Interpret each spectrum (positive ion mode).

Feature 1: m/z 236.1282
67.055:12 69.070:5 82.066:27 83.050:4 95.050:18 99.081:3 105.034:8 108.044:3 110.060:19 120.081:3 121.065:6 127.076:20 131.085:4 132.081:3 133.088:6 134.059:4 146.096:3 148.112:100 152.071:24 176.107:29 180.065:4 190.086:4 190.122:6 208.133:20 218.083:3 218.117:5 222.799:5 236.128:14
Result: Ion C13H18NO3+, likely [M+H]+ of C13H17NO3; structure open. Estimated probability 0.83. Retention 214 s.
Annotated peaks: 67.055 = C5H7+ (C8H11NO3 lost) | 69.070 = C5H9+ (C8H9NO3 lost) | 82.066 = C5H8N+ (C8H10O3 lost) | 95.050 = C6H7O+ (C7H11NO2 lost) | 105.034 = C7H5O+ (C6H13NO2 lost) | 110.060 = C6H8NO+ (C7H10O2 lost) | 121.065 = C8H9O+ (C5H9NO2 lost) | 127.076 = C7H11O2+ (C6H7NO lost) | 131.085 = C10H11+ (C3H7NO3 lost) | 148.112 = C10H14N+ (C3H4O3 lost) | 152.071 = C8H10NO2+ (C5H8O lost) | 176.107 = C11H14NO+ (C2H4O2 lost) | 190.122 = C12H16NO+ (CH2O2 lost) | 208.133 = C12H18NO2+ (CO lost) | 218.117 = C13H16NO2+ (H2O lost) | 236.128 = C13H18NO3+ (precursor)

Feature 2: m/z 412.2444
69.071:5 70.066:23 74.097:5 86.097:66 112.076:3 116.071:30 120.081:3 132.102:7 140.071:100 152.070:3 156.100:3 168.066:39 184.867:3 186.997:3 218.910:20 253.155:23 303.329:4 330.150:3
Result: Ion C20H34N3O6+, likely [M+H]+ of C20H33N3O6; structure open. Estimated probability 0.96. Retention 222 s.
Annotated peaks: 69.071 = C5H9+ | 70.066 = C4H8N+ | 74.097 = C4H12N+ | 86.097 = C5H12N+ | 116.071 = C5H10NO2+ | 132.102 = C6H14NO2+ | 140.071 = C7H10NO2+ | 168.066 = C8H10NO3+ | 253.155 = C13H21N2O3+ (C7H13NO3 lost)

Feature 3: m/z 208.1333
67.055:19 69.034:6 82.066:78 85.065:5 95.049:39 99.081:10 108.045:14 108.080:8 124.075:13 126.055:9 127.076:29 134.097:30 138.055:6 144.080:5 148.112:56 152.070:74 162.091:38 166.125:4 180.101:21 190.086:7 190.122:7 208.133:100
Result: The ion is C12H18NO2+. Estimated probability 0.99. Retention 221 s.
Annotated peaks: 67.055 = C5H7+ (C7H11NO2 lost) | 69.034 = C4H5O+ (C8H13NO lost) | 82.066 = C5H8N+ (C7H10O2 lost) | 85.065 = C5H9O+ (C7H9NO lost) | 95.049 = C6H7O+ (C6H11NO lost) | 99.081 = C6H11O+ (C6H7NO lost) | 108.045 = C6H6NO+ (C6H12O lost) | 108.080 = C7H10N+ (C5H8O2 lost) | 124.075 = C7H10NO+ (C5H8O lost) | 126.055 = C6H8NO2+ (C6H10 lost) | 127.076 = C7H11O2+ (C5H7N lost) | 134.097 = C9H12N+ (C3H6O2 lost) | 138.055 = C7H8NO2+ (C5H10 lost) | 148.112 = C10H14N+ (C2H4O2 lost) | 152.070 = C8H10NO2+ (C4H8 lost) | 162.091 = C10H12NO+ (C2H6O lost) | 190.122 = C12H16NO+ (H2O lost) | 208.133 = C12H18NO2+ (precursor)

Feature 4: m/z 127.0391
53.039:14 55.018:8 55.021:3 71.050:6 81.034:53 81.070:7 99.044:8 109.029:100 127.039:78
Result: The ion is C6H7O3+. Estimated probability 1.00. Retention 224 s.
Annotated peaks: 53.039 = C4H5+ (C2H2O3 lost) | 55.018 = C3H3O+ (C3H4O2 lost) | 71.050 = C4H7O+ (C2O2 lost) | 81.034 = C5H5O+ (CH2O2 lost) | 99.044 = C5H7O2+ (CO lost) | 109.029 = C6H5O2+ (H2O lost) | 127.039 = C6H7O3+ (precursor)

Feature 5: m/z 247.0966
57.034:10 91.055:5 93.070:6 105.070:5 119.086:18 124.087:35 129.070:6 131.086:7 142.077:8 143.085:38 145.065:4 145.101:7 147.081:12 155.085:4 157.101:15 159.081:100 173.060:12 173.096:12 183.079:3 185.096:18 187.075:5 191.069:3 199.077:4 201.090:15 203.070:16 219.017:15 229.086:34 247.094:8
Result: The ion is C14H15O4+. Estimated probability 1.00. Retention 219 s.
Structure candidates for C14H14O4 [M+H]+, most likely first: Cc1c2c(cc3c1C(=O)C(C)(O)C3)C(=O)OCC2: 0.08 | 7-hydroxy-4,8-dimethyl-6-propanoylchromen-2-one, CCC(=O)c1cc2c(C)cc(=O)oc2c(C)c1O: 0.03 | something else: 0.89
Annotated peaks: 57.034 = C3H5O+ (C11H10O3 lost) | 91.055 = C7H7+ (C7H8O4 lost) | 93.070 = C7H9+ (C7H6O4 lost) | 105.070 = C8H9+ (C6H6O4 lost) | 119.086 = C9H11+ (C5H4O4 lost) | 129.070 = C10H9+ (C4H6O4 lost) | 131.086 = C10H11+ (C4H4O4 lost) | 143.085 = C11H11+ (C3H4O4 lost) | 145.065 = C10H9O+ (C4H6O3 lost) | 145.101 = C11H13+ (C3H2O4 lost) | 147.081 = C10H11O+ (C4H4O3 lost) | 157.101 = C12H13+ (C2H2O4 lost) | 159.081 = C11H11O+ (C3H4O3 lost) | 173.060 = C11H9O2+ (C3H6O2 lost) | 173.096 = C12H13O+ (C2H2O3 lost) | 185.096 = C13H13O+ (CH2O3 lost) | 187.075 = C12H11O2+ (C2H4O2 lost) | 201.090 = C13H13O2+ (CH2O2 lost) | 203.070 = C12H11O3+ (C2H4O lost) | 229.086 = C14H13O3+ (H2O lost) | 247.094 = C14H15O4+ (precursor)

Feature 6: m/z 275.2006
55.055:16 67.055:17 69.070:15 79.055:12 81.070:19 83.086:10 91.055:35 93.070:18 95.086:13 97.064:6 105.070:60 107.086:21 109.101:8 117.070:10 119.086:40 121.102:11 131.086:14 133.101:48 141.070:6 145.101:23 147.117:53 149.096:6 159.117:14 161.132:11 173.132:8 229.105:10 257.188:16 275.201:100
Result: The ion is C18H27O2+. Estimated probability 1.00. Retention 214 s.
Annotated peaks: 55.055 = C4H7+ | 67.055 = C5H7+ | 69.070 = C5H9+ | 79.055 = C6H7+ (C12H20O2 lost) | 81.070 = C6H9+ (C12H18O2 lost) | 83.086 = C6H11+ (C12H16O2 lost) | 91.055 = C7H7+ (C11H20O2 lost) | 93.070 = C7H9+ (C11H18O2 lost) | 95.086 = C7H11+ (C11H16O2 lost) | 97.064 = C6H9O+ (C12H18O lost) | 105.070 = C8H9+ (C10H18O2 lost) | 107.086 = C8H11+ (C10H16O2 lost) | 109.101 = C8H13+ (C10H14O2 lost) | 117.070 = C9H9+ (C9H18O2 lost) | 119.086 = C9H11+ (C9H16O2 lost) | 121.102 = C9H13+ (C9H14O2 lost) | 131.086 = C10H11+ (C8H16O2 lost) | 133.101 = C10H13+ (C8H14O2 lost) | 141.070 = C11H9+ (C7H18O2 lost) | 145.101 = C11H13+ (C7H14O2 lost) | 147.117 = C11H15+ (C7H12O2 lost) | 149.096 = C10H13O+ (C8H14O lost) | 159.117 = C12H15+ (C6H12O2 lost) | 161.132 = C12H17+ (C6H10O2 lost) | 173.132 = C13H17+ (C5H10O2 lost) | 275.201 = C18H27O2+ (precursor)

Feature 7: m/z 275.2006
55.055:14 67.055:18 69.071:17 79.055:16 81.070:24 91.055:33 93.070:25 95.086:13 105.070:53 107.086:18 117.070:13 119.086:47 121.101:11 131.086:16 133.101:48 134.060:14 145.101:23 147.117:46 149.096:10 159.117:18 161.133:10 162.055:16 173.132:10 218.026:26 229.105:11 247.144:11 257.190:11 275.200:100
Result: The ion is C18H27O2+. Estimated probability 1.00. Retention 230 s.
Annotated peaks: 55.055 = C4H7+ | 67.055 = C5H7+ | 69.071 = C5H9+ | 79.055 = C6H7+ (C12H20O2 lost) | 81.070 = C6H9+ (C12H18O2 lost) | 91.055 = C7H7+ (C11H20O2 lost) | 93.070 = C7H9+ (C11H18O2 lost) | 95.086 = C7H11+ (C11H16O2 lost) | 105.070 = C8H9+ (C10H18O2 lost) | 107.086 = C8H11+ (C10H16O2 lost) | 117.070 = C9H9+ (C9H18O2 lost) | 119.086 = C9H11+ (C9H16O2 lost) | 121.101 = C9H13+ (C9H14O2 lost) | 131.086 = C10H11+ (C8H16O2 lost) | 133.101 = C10H13+ (C8H14O2 lost) | 145.101 = C11H13+ (C7H14O2 lost) | 147.117 = C11H15+ (C7H12O2 lost) | 149.096 = C10H13O+ (C8H14O lost) | 159.117 = C12H15+ (C6H12O2 lost) | 161.133 = C12H17+ (C6H10O2 lost) | 173.132 = C13H17+ (C5H10O2 lost) | 275.200 = C18H27O2+ (precursor)

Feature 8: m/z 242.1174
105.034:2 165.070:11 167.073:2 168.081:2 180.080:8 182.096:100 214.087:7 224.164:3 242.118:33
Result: Ion C15H16NO2+, likely [M+H]+ of C15H15NO2; structure open. Estimated probability 0.97. Retention 232 s.
Annotated peaks: 165.070 = C13H9+ (C2H7NO2 lost) | 180.080 = C13H10N+ (C2H6O2 lost) | 182.096 = C13H12N+ (C2H4O2 lost) | 214.087 = C13H12NO2+ (C2H4 lost) | 242.118 = C15H16NO2+ (precursor)

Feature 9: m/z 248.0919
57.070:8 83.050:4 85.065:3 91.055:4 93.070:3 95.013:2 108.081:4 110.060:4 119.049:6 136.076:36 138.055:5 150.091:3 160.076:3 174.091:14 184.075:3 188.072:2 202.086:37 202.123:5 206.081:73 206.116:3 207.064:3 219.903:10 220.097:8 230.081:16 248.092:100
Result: The ion is C13H14NO4+. Estimated probability 1.00. Retention 217 s.
Annotated peaks: 57.070 = C4H9+ (C9H5NO4 lost) | 83.050 = C5H7O+ (C8H7NO3 lost) | 91.055 = C7H7+ (C6H7NO4 lost) | 108.081 = C7H10N+ (C6H4O4 lost) | 110.060 = C6H8NO+ (C7H6O3 lost) | 119.049 = C8H7O+ (C5H7NO3 lost) | 136.076 = C8H10NO+ (C5H4O3 lost) | 138.055 = C7H8NO2+ (C6H6O2 lost) | 150.091 = C9H12NO+ (C4H2O3 lost) | 160.076 = C10H10NO+ (C3H4O3 lost) | 174.091 = C11H12NO+ (C2H2O3 lost) | 202.086 = C12H12NO2+ (CH2O2 lost) | 206.081 = C11H12NO3+ (C2H2O lost) | 220.097 = C12H14NO3+ (CO lost) | 230.081 = C13H12NO3+ (H2O lost) | 248.092 = C13H14NO4+ (precursor)

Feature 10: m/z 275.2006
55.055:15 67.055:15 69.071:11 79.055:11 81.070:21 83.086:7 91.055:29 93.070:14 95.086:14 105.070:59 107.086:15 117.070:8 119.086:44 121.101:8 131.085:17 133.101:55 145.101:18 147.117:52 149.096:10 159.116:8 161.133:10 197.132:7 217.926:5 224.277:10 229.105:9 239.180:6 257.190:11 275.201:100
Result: The ion is C18H27O2+. Estimated probability 1.00. Retention 221 s.
Annotated peaks: 55.055 = C4H7+ | 67.055 = C5H7+ | 69.071 = C5H9+ | 79.055 = C6H7+ (C12H20O2 lost) | 81.070 = C6H9+ (C12H18O2 lost) | 83.086 = C6H11+ (C12H16O2 lost) | 91.055 = C7H7+ (C11H20O2 lost) | 93.070 = C7H9+ (C11H18O2 lost) | 95.086 = C7H11+ (C11H16O2 lost) | 105.070 = C8H9+ (C10H18O2 lost) | 107.086 = C8H11+ (C10H16O2 lost) | 117.070 = C9H9+ (C9H18O2 lost) | 119.086 = C9H11+ (C9H16O2 lost) | 121.101 = C9H13+ (C9H14O2 lost) | 131.085 = C10H11+ (C8H16O2 lost) | 133.101 = C10H13+ (C8H14O2 lost) | 145.101 = C11H13+ (C7H14O2 lost) | 147.117 = C11H15+ (C7H12O2 lost) | 149.096 = C10H13O+ (C8H14O lost) | 159.116 = C12H15+ (C6H12O2 lost) | 161.133 = C12H17+ (C6H10O2 lost) | 239.180 = C18H23+ (2 H2O lost) | 275.201 = C18H27O2+ (precursor)

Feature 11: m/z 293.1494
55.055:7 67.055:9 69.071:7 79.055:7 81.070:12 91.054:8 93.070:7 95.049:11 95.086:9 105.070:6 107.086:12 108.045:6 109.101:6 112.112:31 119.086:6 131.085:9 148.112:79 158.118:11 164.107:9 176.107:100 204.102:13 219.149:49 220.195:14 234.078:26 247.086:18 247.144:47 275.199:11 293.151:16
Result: The ion is C15H21N2O4+. Estimated probability 0.93. Retention 223 s.
Annotated peaks: 55.055 = C4H7+ | 67.055 = C5H7+ | 69.071 = C5H9+ | 79.055 = C6H7+ | 81.070 = C6H9+ | 91.054 = C7H7+ | 93.070 = C7H9+ | 95.049 = C6H7O+ (C9H14N2O3 lost) | 95.086 = C7H11+ (C8H10N2O4 lost) | 105.070 = C8H9+ (C7H12N2O4 lost) | 107.086 = C8H11+ (C7H10N2O4 lost) | 108.045 = C6H6NO+ (C9H15NO3 lost) | 109.101 = C8H13+ (C7H8N2O4 lost) | 112.112 = C7H14N+ (C8H7NO4 lost) | 119.086 = C9H11+ (C6H10N2O4 lost) | 131.085 = C10H11+ (C5H10N2O4 lost) | 148.112 = C10H14N+ (C5H7NO4 lost) | 158.118 = C8H16NO2+ (C7H5NO2 lost) | 164.107 = C10H14NO+ (C5H7NO3 lost) | 176.107 = C11H14NO+ (C4H7NO3 lost) | 204.102 = C12H14NO2+ (C3H7NO2 lost) | 219.149 = C13H19N2O+ (C2H2O3 lost) | 247.144 = C14H19N2O2+ (CH2O2 lost) | 293.151 = C15H21N2O4+ (precursor)

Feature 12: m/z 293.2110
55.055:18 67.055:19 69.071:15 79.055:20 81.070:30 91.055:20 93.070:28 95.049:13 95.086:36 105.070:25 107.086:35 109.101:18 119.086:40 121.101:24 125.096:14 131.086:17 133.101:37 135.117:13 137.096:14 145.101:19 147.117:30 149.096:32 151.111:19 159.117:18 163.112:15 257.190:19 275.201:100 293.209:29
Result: Ion C18H29O3+, likely [M+H]+ of C18H28O3; structure open. Estimated probability 0.80. Retention 218 s.
Structure candidates for C18H28O3 [M+H]+, most likely first: 10-OPDA, CCC=CCC1C=CC(=O)C1CCCCCCCC(=O)O: 0.10 | 8-[3-oxo-2-[(E)-pent-2-enyl]cyclopenten-1-yl]octanoic acid, CCC=CCC1=C(CCCCCCCC(=O)O)CCC1=O: 0.10 | something else: 0.80
Annotated peaks: 55.055 = C4H7+ | 67.055 = C5H7+ | 69.071 = C5H9+ | 79.055 = C6H7+ | 81.070 = C6H9+ | 91.055 = C7H7+ | 93.070 = C7H9+ | 95.049 = C6H7O+ (C12H22O2 lost) | 95.086 = C7H11+ (C11H18O3 lost) | 105.070 = C8H9+ (C10H20O3 lost) | 107.086 = C8H11+ (C10H18O3 lost) | 109.101 = C8H13+ (C10H16O3 lost) | 119.086 = C9H11+ (C9H18O3 lost) | 121.101 = C9H13+ (C9H16O3 lost) | 125.096 = C8H13O+ (C10H16O2 lost) | 131.086 = C10H11+ (C8H18O3 lost) | 133.101 = C10H13+ (C8H16O3 lost) | 135.117 = C10H15+ (C8H14O3 lost) | 137.096 = C9H13O+ (C9H16O2 lost) | 145.101 = C11H13+ (C7H16O3 lost) | 147.117 = C11H15+ (C7H14O3 lost) | 149.096 = C10H13O+ (C8H16O2 lost) | 151.111 = C10H15O+ (C8H14O2 lost) | 159.117 = C12H15+ (C6H14O3 lost) | 163.112 = C11H15O+ (C7H14O2 lost) | 257.190 = C18H25O+ (2 H2O lost) | 275.201 = C18H27O2+ (H2O lost) | 293.209 = C18H29O3+ (precursor)

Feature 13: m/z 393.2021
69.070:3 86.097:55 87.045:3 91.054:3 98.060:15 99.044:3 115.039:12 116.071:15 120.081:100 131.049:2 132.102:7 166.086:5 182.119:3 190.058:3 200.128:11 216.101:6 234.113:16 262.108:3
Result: Ion C20H29N2O6+, likely [M+H]+ of C20H28N2O6; structure open. Estimated probability 0.97. Retention 223 s.
Structure candidates for C20H28N2O6 [M+H]+, most likely first: CC(C)CC(NC(=O)C(Cc1ccccc1)NC(=O)CCCC(=O)O)C(=O)O (in silico): 0.16 | something else: 0.84
Annotated peaks: 86.097 = C5H12N+ | 98.060 = C5H8NO+ | 115.039 = C5H7O3+ | 116.071 = C5H10NO2+ | 120.081 = C8H10N+ | 132.102 = C6H14NO2+ | 200.128 = C10H18NO3+ (C10H11NO3 lost) | 234.113 = C13H16NO3+ (C7H13NO3 lost)

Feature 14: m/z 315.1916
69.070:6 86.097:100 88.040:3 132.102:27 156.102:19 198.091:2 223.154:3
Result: Ion C15H27N2O5+, likely [M+H]+ of C15H26N2O5; structure open. Estimated probability 0.98. Retention 216 s.
Annotated peaks: 69.070 = C5H9+ | 86.097 = C5H12N+ | 132.102 = C6H14NO2+ (C9H13NO3 lost) | 156.102 = C8H14NO2+ (C7H13NO3 lost)

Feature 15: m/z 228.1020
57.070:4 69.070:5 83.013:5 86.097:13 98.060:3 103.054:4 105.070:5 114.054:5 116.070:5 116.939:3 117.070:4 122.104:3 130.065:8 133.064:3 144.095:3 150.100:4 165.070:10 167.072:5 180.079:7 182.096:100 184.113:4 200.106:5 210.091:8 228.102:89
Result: The ion is C14H14NO2+. Estimated probability 1.00. Retention 214 s.
Annotated peaks: 69.070 = C5H9+ (C9H5NO2 lost) | 83.013 = C4H3O2+ (C10H11N lost) | 105.070 = C8H9+ (C6H5NO2 lost) | 114.054 = C5H8NO2+ (C9H6 lost) | 130.065 = C9H8N+ (C5H6O2 lost) | 165.070 = C13H9+ (CH5NO2 lost) | 182.096 = C13H12N+ (CH2O2 lost) | 228.102 = C14H14NO2+ (precursor)

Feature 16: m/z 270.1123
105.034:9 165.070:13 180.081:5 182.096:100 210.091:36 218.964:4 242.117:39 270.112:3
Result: Ion C16H16NO3+, likely [M+H]+ of C16H15NO3; structure open. Estimated probability 0.98. Retention 231 s.
Annotated peaks: 105.034 = C7H5O+ (C9H11NO2 lost) | 165.070 = C13H9+ (C3H7NO3 lost) | 180.081 = C13H10N+ (C3H6O3 lost) | 182.096 = C13H12N+ (C3H4O3 lost) | 210.091 = C14H12NO+ (C2H4O2 lost) | 242.117 = C15H16NO2+ (CO lost) | 270.112 = C16H16NO3+ (precursor)

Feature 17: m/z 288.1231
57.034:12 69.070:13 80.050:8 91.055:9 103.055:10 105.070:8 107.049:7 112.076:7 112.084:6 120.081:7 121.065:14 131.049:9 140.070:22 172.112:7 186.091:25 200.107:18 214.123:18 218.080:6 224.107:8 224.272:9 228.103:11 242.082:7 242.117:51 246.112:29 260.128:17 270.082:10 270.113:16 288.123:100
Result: The ion is C16H18NO4+. Estimated probability 1.00. Retention 213 s.
Annotated peaks: 57.034 = C3H5O+ | 69.070 = C5H9+ | 80.050 = C5H6N+ | 91.055 = C7H7+ (C9H11NO4 lost) | 103.055 = C8H7+ (C8H11NO4 lost) | 105.070 = C8H9+ (C8H9NO4 lost) | 107.049 = C7H7O+ (C9H11NO3 lost) | 112.076 = C6H10NO+ (C10H8O3 lost) | 120.081 = C8H10N+ (C8H8O4 lost) | 121.065 = C8H9O+ (C8H9NO3 lost) | 131.049 = C9H7O+ (C7H11NO3 lost) | 140.070 = C7H10NO2+ (C9H8O2 lost) | 172.112 = C12H14N+ (C4H4O4 lost) | 186.091 = C12H12NO+ (C4H6O3 lost) | 200.107 = C13H14NO+ (C3H4O3 lost) | 214.123 = C14H16NO+ (C2H2O3 lost) | 224.107 = C15H14NO+ (CH2O2 + H2O lost) | 228.103 = C14H14NO2+ (C2H4O2 lost) | 242.082 = C14H12NO3+ (C2H6O lost) | 242.117 = C15H16NO2+ (CH2O2 lost) | 260.128 = C15H18NO3+ (CO lost) | 270.113 = C16H16NO3+ (H2O lost) | 288.123 = C16H18NO4+ (precursor)

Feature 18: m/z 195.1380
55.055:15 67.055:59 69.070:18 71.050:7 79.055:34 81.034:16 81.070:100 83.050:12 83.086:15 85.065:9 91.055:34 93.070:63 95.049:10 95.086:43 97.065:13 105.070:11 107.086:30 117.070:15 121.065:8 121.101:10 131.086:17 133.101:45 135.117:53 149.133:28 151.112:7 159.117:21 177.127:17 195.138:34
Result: The ion is C12H19O2+. Estimated probability 1.00. Retention 232 s.
Annotated peaks: 55.055 = C4H7+ (C8H12O2 lost) | 67.055 = C5H7+ (C7H12O2 lost) | 69.070 = C5H9+ (C7H10O2 lost) | 71.050 = C4H7O+ (C8H12O lost) | 79.055 = C6H7+ (C6H12O2 lost) | 81.034 = C5H5O+ (C7H14O lost) | 81.070 = C6H9+ (C6H10O2 lost) | 83.050 = C5H7O+ (C7H12O lost) | 83.086 = C6H11+ (C6H8O2 lost) | 85.065 = C5H9O+ (C7H10O lost) | 91.055 = C7H7+ (C5H12O2 lost) | 93.070 = C7H9+ (C5H10O2 lost) | 95.049 = C6H7O+ (C6H12O lost) | 95.086 = C7H11+ (C5H8O2 lost) | 97.065 = C6H9O+ (C6H10O lost) | 105.070 = C8H9+ (C4H10O2 lost) | 107.086 = C8H11+ (C4H8O2 lost) | 117.070 = C9H9+ (C3H10O2 lost) | 121.065 = C8H9O+ (C4H10O lost) | 121.101 = C9H13+ (C3H6O2 lost) | 131.086 = C10H11+ (C2H8O2 lost) | 133.101 = C10H13+ (C2H6O2 lost) | 135.117 = C10H15+ (C2H4O2 lost) | 149.133 = C11H17+ (CH2O2 lost) | 151.112 = C10H15O+ (C2H4O lost) | 159.117 = C12H15+ (2 H2O lost) | 177.127 = C12H17O+ (H2O lost) | 195.138 = C12H19O2+ (precursor)

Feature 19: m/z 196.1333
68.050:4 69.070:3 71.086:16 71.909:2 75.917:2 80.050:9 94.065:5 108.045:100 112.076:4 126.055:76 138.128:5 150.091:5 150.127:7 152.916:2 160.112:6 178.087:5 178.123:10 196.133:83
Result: The ion is C11H18NO2+. Estimated probability 1.00. Retention 216 s.
Annotated peaks: 71.086 = C5H11+ (C6H7NO2 lost) | 80.050 = C5H6N+ (C6H12O2 lost) | 94.065 = C6H8N+ (C5H10O2 lost) | 108.045 = C6H6NO+ (C5H12O lost) | 112.076 = C6H10NO+ (C5H8O lost) | 126.055 = C6H8NO2+ (C5H10 lost) | 138.128 = C9H16N+ (C2H2O2 lost) | 150.091 = C9H12NO+ (C2H6O lost) | 150.127 = C10H16N+ (CH2O2 lost) | 160.112 = C11H14N+ (2 H2O lost) | 178.123 = C11H16NO+ (H2O lost) | 196.133 = C11H18NO2+ (precursor)

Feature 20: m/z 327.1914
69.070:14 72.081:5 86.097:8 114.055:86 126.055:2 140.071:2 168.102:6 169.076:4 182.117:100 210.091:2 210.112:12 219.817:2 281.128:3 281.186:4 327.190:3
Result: Ion C16H27N2O5+, likely [M+H]+ of C16H26N2O5; structure open. Likely class: Carboxylic acids and derivatives. Estimated probability 0.94. Retention 228 s.
Annotated peaks: 69.070 = C5H9+ | 72.081 = C4H10N+ | 86.097 = C5H12N+ | 114.055 = C5H8NO2+ | 168.102 = C9H14NO2+ (C7H13NO3 lost) | 182.117 = C10H16NO2+ (C6H11NO3 lost) | 210.112 = C11H16NO3+ (C5H11NO2 lost) | 327.190 = C16H27N2O5+ (precursor)

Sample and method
The study covers: Botrytis cinerea, Bacillus subtilis
Acquired on: Q Exactive HF
Preparation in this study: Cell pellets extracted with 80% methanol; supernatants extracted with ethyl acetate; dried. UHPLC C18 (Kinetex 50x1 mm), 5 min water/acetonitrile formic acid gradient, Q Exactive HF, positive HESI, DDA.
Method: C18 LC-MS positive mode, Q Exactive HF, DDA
Title: Botrytis-Bacillus - Interaction
Keywords: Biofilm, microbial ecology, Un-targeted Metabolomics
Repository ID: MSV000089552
